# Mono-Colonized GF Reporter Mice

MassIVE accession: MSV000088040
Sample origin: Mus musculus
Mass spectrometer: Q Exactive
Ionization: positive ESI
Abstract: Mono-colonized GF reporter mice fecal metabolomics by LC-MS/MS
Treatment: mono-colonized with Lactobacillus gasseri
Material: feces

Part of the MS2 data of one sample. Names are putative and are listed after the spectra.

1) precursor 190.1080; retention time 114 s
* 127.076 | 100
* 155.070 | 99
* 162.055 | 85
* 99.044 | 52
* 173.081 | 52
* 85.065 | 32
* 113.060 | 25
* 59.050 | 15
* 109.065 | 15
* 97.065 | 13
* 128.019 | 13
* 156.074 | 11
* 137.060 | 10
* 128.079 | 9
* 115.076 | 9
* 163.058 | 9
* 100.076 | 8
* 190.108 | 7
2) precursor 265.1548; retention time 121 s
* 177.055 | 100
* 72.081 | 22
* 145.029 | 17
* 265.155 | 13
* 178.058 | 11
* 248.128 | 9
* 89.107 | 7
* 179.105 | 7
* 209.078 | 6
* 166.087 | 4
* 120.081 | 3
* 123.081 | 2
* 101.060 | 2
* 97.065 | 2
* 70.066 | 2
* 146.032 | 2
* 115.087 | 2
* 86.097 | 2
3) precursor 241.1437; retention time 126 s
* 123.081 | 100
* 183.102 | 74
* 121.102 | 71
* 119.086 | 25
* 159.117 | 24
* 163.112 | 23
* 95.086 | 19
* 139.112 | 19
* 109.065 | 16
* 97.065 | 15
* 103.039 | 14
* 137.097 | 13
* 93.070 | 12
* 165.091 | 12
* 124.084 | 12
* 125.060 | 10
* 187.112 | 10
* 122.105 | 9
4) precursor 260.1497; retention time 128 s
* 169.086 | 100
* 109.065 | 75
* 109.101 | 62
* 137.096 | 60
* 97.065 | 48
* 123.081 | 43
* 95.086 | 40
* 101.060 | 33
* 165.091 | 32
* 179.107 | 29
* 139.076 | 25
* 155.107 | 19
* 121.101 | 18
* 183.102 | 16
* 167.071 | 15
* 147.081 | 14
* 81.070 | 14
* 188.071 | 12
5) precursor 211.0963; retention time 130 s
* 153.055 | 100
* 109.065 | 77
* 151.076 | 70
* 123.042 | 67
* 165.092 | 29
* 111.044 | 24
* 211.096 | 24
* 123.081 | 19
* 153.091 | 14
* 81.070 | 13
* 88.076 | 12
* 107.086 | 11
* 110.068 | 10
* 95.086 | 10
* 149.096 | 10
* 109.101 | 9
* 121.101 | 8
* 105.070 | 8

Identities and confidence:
1 (190.1080): Likely formula C8H12O4 ([M+NH4]+, ion C8H16NO4+).
Peak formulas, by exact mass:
- 59.050 C3H7O+
- 85.065 C5H9O+
- 97.065 C6H9O+
- 99.044 C5H7O2+
- 109.065 C7H9O+
- 113.060 C6H9O2+
- 115.076 C6H11O2+
- 127.076 C7H11O2+
- 137.060 C8H9O2+
- 155.070 C8H11O3+
- 173.081 C8H13O4+
- 190.108 precursor
2 (265.1548): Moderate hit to Feruloylputrescine, COc1cc(C=CC(=O)NCCCCN)ccc1O; C14H20N2O3 as [M+H]+. The formula is firmer than the structure. (Cinnamic acids and derivatives).
Peak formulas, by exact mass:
- 72.081 C4H10N+
- 89.107 C4H13N2+
- 115.087 C5H11N2O+
- 145.029 C9H5O2+
- 177.055 C10H9O3+
- 248.128 C14H18NO3+
- 265.155 precursor
3 (241.1437): Likely formula C13H20O4 ([M+H]+, ion C13H21O4+).
Peak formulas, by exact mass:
- 93.070 C7H9+
- 95.086 C7H11+
- 97.065 C6H9O+
- 103.039 C4H7O3+
- 109.065 C7H9O+
- 119.086 C9H11+
- 121.102 C9H13+
- 125.060 C7H9O2+
- 137.097 C9H13O+
- 139.112 C9H15O+
- 159.117 C12H15+
- 163.112 C11H15O+
- 165.091 C10H13O2+
- 183.102 C10H15O3+
- 187.112 C13H15O+
4 (260.1497): Composition C12H22NO5+; not identified further.
Peak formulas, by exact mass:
- 81.070 C6H9+
- 95.086 C7H11+
- 97.065 C6H9O+
- 101.060 C5H9O2+
- 109.065 C7H9O+
- 109.101 C8H13+
- 121.101 C9H13+
- 137.096 C9H13O+
- 139.076 C8H11O2+
- 147.081 C10H11O+
- 155.107 C9H15O2+
- 165.091 C10H13O2+
- 167.071 C9H11O3+
- 169.086 C9H13O3+
- 179.107 C11H15O2+
- 183.102 C10H15O3+
5 (211.0963): Likely formula C11H14O4 ([M+H]+, ion C11H15O4+).
Peak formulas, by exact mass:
- 81.070 C6H9+
- 95.086 C7H11+
- 105.070 C8H9+
- 107.086 C8H11+
- 109.065 C7H9O+
- 109.101 C8H13+
- 111.044 C6H7O2+
- 121.101 C9H13+
- 149.096 C10H13O+
- 151.076 C9H11O2+
- 153.055 C8H9O3+
- 153.091 C9H13O2+
- 165.092 C10H13O2+
- 211.096 precursor
